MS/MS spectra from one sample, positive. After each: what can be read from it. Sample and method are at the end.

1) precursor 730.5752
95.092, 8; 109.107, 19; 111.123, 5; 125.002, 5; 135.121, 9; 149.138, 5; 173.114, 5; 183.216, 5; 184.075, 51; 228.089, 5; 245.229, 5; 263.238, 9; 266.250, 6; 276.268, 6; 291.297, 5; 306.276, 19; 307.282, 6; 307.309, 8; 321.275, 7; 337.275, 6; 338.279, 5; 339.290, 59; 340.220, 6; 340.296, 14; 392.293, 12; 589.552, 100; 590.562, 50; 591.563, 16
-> Composition C41H81NO7P+; not identified further. Class: Glycerophospholipids. Retention time: 8.8 min.
Fragment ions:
- 392.293 C20H43NO4P+
- 339.290 C21H39O3+
- 337.275 C21H37O3+
- 276.268 C19H34N+
- 266.250 C17H32NO+
- 263.238 C18H31O+
- 245.229 C18H29+
- 184.075 C5H15NO4P+

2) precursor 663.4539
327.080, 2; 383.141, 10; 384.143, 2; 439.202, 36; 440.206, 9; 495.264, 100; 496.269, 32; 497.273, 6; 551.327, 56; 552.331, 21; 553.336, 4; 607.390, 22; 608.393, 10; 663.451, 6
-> Neutral formula C42H63O4P ([M+H]+); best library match Tris(2,4-di-tert-butylphenyl)phosphate, SMILES CC(C)(C)c1ccc(OP(=O)(Oc2ccc(C(C)(C)C)cc2C(C)(C)C)Oc2ccc(C(C)(C)C)cc2C(C)(C)C)c(C(C)(C)C)c1. Retention time: 10.2 min.
Fragment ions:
- 663.451 C42H64O4P+ precursor
- 607.390 C38H56O4P+ (C4H8 lost)
- 551.327 C34H48O4P+
- 383.141 C22H24O4P+

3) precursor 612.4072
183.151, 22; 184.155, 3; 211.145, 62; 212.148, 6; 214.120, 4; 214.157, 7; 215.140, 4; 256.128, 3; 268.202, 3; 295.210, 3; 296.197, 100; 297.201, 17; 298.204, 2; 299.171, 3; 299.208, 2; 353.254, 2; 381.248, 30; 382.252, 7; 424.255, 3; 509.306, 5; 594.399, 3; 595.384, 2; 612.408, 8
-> Composition C29H54N7O7+; not identified further. Retention time: 6.7 min.
Fragment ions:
- 612.408 C29H54N7O7+ precursor
- 381.248 C14H33N6O6+
- 214.157 C10H20N3O2+
- 214.120 C9H16N3O3+
- 211.145 C11H19N2O2+
- 183.151 C10H19N2O+

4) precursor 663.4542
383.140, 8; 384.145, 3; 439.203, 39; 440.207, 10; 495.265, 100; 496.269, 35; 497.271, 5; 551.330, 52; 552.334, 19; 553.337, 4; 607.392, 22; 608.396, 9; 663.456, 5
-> Putatively Tris(2,4-di-tert-butylphenyl)phosphate (C42H63O4P, [M+H]+): CC(C)(C)c1ccc(OP(=O)(Oc2ccc(C(C)(C)C)cc2C(C)(C)C)Oc2ccc(C(C)(C)C)cc2C(C)(C)C)c(C(C)(C)C)c1. Retention time: 10.3 min.
Fragment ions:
- 663.456 C42H64O4P+ precursor
- 607.392 C38H56O4P+ (C4H8 lost)
- 551.330 C34H48O4P+
- 495.265 C30H40O4P+
- 439.203 C26H32O4P+
- 383.140 C22H24O4P+

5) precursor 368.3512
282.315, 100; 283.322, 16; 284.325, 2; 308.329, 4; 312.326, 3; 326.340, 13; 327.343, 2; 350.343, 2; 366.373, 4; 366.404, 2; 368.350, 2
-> Composition C23H46NO2+; not identified further. Retention time: 9.1 min.
Fragment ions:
- 368.350 C23H46NO2+ precursor
- 282.315 C19H40N+ (C4H6O2 lost)

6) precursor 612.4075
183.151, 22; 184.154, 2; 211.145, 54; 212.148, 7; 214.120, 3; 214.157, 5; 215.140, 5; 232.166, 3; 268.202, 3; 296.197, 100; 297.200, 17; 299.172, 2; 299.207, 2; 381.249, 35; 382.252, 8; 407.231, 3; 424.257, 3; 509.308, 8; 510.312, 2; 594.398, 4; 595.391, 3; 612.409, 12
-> Composition C29H54N7O7+; not identified further. Retention time: 6.1 min.
Fragment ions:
- 612.409 C29H54N7O7+ precursor
- 509.308 C24H41N6O6+
- 215.140 C10H19N2O3+
- 214.157 C10H20N3O2+
- 211.145 C11H19N2O2+
- 183.151 C10H19N2O+

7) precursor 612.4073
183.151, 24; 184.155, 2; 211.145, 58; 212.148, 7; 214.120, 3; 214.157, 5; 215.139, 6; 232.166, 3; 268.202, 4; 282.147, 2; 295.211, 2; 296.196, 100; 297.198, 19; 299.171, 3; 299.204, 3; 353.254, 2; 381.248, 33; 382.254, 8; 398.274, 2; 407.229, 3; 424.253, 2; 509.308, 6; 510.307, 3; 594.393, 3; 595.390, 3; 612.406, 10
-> Composition C29H54N7O7+; not identified further. Retention time: 6.8 min.
Fragment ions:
- 612.406 C29H54N7O7+ precursor
- 509.308 C24H41N6O6+
- 381.248 C14H33N6O6+
- 214.157 C10H20N3O2+
- 211.145 C11H19N2O2+
- 183.151 C10H19N2O+

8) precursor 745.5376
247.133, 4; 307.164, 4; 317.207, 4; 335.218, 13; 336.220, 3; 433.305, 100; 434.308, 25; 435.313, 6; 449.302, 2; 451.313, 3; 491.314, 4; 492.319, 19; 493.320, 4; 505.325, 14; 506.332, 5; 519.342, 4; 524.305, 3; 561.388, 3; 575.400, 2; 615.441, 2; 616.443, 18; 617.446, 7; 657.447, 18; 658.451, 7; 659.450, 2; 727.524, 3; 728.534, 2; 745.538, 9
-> No confident match or formula. Retention time: 10.2 min.

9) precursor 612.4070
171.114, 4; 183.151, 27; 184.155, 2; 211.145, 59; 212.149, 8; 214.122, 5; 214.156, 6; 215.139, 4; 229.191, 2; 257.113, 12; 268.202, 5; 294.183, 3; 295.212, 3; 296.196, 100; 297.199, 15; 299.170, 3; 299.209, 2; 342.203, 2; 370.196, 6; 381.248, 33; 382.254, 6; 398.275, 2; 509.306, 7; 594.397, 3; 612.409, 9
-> Composition C29H54N7O7+; not identified further. Retention time: 6.7 min.
Fragment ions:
- 612.409 C29H54N7O7+ precursor
- 381.248 C14H33N6O6+
- 370.196 C17H28N3O6+
- 215.139 C10H19N2O3+
- 214.156 C10H20N3O2+
- 211.145 C11H19N2O2+
- 183.151 C10H19N2O+

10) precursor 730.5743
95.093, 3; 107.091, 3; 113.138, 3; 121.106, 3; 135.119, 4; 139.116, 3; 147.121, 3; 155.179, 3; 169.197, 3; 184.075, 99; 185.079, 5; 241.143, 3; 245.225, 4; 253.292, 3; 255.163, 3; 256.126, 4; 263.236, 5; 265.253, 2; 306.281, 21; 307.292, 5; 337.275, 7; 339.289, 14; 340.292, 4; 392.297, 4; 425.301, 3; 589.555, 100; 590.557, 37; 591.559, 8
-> Composition C41H81NO7P+; not identified further. Retention time: 7.6 min.
Fragment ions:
- 589.555 C39H73O3+
- 339.289 C21H39O3+
- 337.275 C21H37O3+
- 306.281 C20H36NO+

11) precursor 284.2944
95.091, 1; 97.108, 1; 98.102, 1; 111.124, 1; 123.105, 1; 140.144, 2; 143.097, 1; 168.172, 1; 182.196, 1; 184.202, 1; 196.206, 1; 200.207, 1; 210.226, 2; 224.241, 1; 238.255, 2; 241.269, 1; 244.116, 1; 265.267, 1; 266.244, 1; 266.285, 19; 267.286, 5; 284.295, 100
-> C18H38NO+; most likely C18H37NO as [M+H]+. No structure assigned. Retention time: 8.5 min.
Fragment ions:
- 284.295 C18H38NO+ precursor
- 266.285 C18H36N+ (H2O lost)
- 238.255 C16H32N+ (C2H6O lost)
- 196.206 C13H26N+ (C5H12O lost)
- 140.144 C9H18N+
Candidates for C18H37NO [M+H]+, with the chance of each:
- N-octadecylidenehydroxylamine, CCCCCCCCCCCCCCCCCC=NO: 32%
- N-octadecan-2-ylidenehydroxylamine, CCCCCCCCCCCCCCCCC(C)=NO: 13%
- none of these: 55%

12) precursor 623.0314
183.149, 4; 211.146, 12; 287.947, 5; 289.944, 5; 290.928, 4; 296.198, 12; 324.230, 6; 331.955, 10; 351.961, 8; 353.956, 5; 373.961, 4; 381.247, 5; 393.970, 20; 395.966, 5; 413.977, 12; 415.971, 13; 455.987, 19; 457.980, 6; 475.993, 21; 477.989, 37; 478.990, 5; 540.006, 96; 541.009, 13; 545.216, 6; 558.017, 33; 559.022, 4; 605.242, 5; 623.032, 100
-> No confident match or formula. Retention time: 6.8 min.

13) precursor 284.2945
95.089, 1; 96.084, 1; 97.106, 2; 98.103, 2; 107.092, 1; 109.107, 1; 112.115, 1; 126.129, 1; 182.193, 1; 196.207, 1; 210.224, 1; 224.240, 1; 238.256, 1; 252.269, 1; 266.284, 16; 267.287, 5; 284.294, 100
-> C18H38NO+; most likely C18H37NO as [M+H]+. No structure assigned. Retention time: 8.4 min.
Fragment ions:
- 284.294 C18H38NO+ precursor
- 266.284 C18H36N+ (H2O lost)
- 252.269 C17H34N+ (CH4O lost)
- 238.256 C16H32N+ (C2H6O lost)
- 224.240 C15H30N+ (C3H8O lost)
- 210.224 C14H28N+ (C4H10O lost)
- 126.129 C8H16N+
Candidates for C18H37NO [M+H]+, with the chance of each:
- N-octadecylidenehydroxylamine, CCCCCCCCCCCCCCCCCC=NO: 32%
- N-octadecan-2-ylidenehydroxylamine, CCCCCCCCCCCCCCCCC(C)=NO: 13%
- none of these: 55%

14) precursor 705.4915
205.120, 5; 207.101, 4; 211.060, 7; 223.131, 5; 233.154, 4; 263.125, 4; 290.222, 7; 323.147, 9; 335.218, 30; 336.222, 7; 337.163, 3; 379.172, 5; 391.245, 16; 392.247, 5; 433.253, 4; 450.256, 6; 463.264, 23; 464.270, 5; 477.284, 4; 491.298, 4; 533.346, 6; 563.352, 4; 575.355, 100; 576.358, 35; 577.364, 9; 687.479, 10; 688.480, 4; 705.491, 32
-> Best formula C36H59F3N10O as [M+H]+; not identified further. Retention time: 7.8 min.
Fragment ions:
- 705.491 C36H60F3N10O+ precursor
- 687.479 C36H58F3N10+ (H2O lost)
- 577.364 C29H44F3N8O+
- 575.355 C28H42F3N10+
- 533.346 C30H44F3N4O+
- 477.284 C26H36F3N4O+
- 464.270 C21H32F2N9O+
- 463.264 C21H31F2N9O+•
- 450.256 C20H30F2N9O+

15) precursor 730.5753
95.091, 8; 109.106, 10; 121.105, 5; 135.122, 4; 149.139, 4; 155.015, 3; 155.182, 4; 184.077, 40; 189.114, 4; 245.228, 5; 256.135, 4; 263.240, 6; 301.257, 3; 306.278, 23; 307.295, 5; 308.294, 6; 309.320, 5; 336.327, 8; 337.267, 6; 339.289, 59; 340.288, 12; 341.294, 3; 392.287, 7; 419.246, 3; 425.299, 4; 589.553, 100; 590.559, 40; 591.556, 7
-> Composition C41H81NO7P+; not identified further. Retention time: 8.7 min.
Fragment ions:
- 340.288 C20H38NO3+
- 339.289 C21H39O3+
- 336.327 C22H42NO+
- 308.294 C20H38NO+
- 306.278 C20H36NO+
- 263.240 C18H31O+
- 245.228 C18H29+
- 184.077 C12H10NO+

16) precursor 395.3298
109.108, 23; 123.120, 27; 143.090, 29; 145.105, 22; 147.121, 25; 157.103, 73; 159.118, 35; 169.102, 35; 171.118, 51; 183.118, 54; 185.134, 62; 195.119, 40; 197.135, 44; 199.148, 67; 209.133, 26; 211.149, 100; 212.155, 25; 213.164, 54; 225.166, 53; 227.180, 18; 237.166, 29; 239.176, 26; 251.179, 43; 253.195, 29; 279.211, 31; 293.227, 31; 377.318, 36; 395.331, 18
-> Composition C28H43O+; not identified further. Class: Steroids and steroid derivatives. Retention time: 7.9 min.
Fragment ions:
- 395.331 C28H43O+ precursor
- 293.227 C22H29+
- 279.211 C21H27+
- 253.195 C19H25+
- 251.179 C19H23+
- 237.166 C18H21+
- 227.180 C17H23+
- 225.166 C17H21+
- 213.164 C16H21+
- 211.149 C16H19+
- 209.133 C16H17+
- 199.148 C15H19+
- 195.119 C15H15+
- 185.134 C14H17+
- 183.118 C14H15+
- 171.118 C13H15+
- 169.102 C13H13+
- 159.118 C12H15+
- 157.103 C12H13+

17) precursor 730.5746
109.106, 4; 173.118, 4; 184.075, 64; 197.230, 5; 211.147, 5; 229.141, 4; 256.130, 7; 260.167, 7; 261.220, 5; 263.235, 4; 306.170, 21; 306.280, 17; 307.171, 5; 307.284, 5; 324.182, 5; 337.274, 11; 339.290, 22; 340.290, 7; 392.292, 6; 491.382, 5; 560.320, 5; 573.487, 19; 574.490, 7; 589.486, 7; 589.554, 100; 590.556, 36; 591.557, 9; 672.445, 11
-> Composition C41H81NO7P+; not identified further. Retention time: 8.2 min.
Fragment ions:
- 392.292 C20H43NO4P+
- 339.290 C21H39O3+
- 337.274 C21H37O3+
- 306.280 C20H36NO+
- 260.167 C16H22NO2+
- 211.147 C9H24O3P+
- 173.118 C9H17O3+

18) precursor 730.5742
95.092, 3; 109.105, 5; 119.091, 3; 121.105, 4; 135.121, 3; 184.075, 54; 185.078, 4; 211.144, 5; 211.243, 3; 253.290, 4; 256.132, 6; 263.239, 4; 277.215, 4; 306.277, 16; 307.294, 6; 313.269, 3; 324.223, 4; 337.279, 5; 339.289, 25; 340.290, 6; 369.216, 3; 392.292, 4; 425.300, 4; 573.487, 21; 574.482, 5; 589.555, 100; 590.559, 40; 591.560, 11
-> Composition C41H81NO7P+; not identified further. Retention time: 8.2 min.
Fragment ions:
- 589.555 C39H73O3+
- 392.292 C20H43NO4P+
- 339.289 C21H39O3+
- 263.239 C18H31O+
- 256.132 C9H23NO5P+
- 253.290 C18H37+
- 184.075 C5H15NO4P+

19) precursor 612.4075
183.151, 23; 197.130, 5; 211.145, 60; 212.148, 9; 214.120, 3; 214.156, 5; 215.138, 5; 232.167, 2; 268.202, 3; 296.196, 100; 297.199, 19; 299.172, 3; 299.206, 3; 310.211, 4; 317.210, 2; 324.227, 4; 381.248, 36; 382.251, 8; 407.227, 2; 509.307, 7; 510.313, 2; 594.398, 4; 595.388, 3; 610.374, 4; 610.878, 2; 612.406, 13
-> Composition C29H54N7O7+; not identified further. Retention time: 6.2 min.
Fragment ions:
- 612.406 C29H54N7O7+ precursor
- 509.307 C24H41N6O6+
- 381.248 C14H33N6O6+
- 214.156 C10H20N3O2+
- 211.145 C11H19N2O2+
- 197.130 C10H17N2O2+
- 183.151 C10H19N2O+

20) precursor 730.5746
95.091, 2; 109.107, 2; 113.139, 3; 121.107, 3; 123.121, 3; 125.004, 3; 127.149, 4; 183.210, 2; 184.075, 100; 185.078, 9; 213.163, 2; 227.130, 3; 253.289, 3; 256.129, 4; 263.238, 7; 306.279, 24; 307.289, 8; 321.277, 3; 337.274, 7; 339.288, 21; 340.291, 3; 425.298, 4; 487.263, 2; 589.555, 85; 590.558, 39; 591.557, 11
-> Composition C41H81NO7P+; not identified further. Retention time: 7.6 min.
Fragment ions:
- 589.555 C39H73O3+
- 337.274 C21H37O3+
- 306.279 C20H36NO+
- 263.238 C18H31O+
- 184.075 C5H15NO4P+

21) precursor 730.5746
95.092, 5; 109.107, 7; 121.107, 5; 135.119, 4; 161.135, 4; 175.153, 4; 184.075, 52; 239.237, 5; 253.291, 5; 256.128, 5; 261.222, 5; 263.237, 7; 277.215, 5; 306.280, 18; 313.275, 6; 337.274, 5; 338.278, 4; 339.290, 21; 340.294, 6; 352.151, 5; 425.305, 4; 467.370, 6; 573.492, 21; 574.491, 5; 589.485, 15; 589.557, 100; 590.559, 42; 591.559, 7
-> Composition C41H81NO7P+; not identified further. Retention time: 8.2 min.
Fragment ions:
- 589.557 C39H73O3+
- 467.370 C28H52O3P+
- 352.151 C14H27NO7P+
- 339.290 C21H39O3+
- 337.274 C21H37O3+
- 313.275 C19H37O3+
- 306.280 C20H36NO+
- 263.237 C18H31O+
- 261.222 C18H29O+
- 253.291 C18H37+
- 239.237 C16H31O+
- 184.075 C5H15NO4P+
- 161.135 C12H17+

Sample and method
Sample origin: Trachymyrmex septentrionalis fungus garden with Trichoderma
Mass spectrometer: impact
Preparation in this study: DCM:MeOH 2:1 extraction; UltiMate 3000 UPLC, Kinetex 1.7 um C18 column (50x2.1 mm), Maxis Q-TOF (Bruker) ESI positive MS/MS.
Treatment: Trichoderma sp. JKS1921
Extract: dichloromethane-methanol 2:1
Material: fungus garden
Dataset: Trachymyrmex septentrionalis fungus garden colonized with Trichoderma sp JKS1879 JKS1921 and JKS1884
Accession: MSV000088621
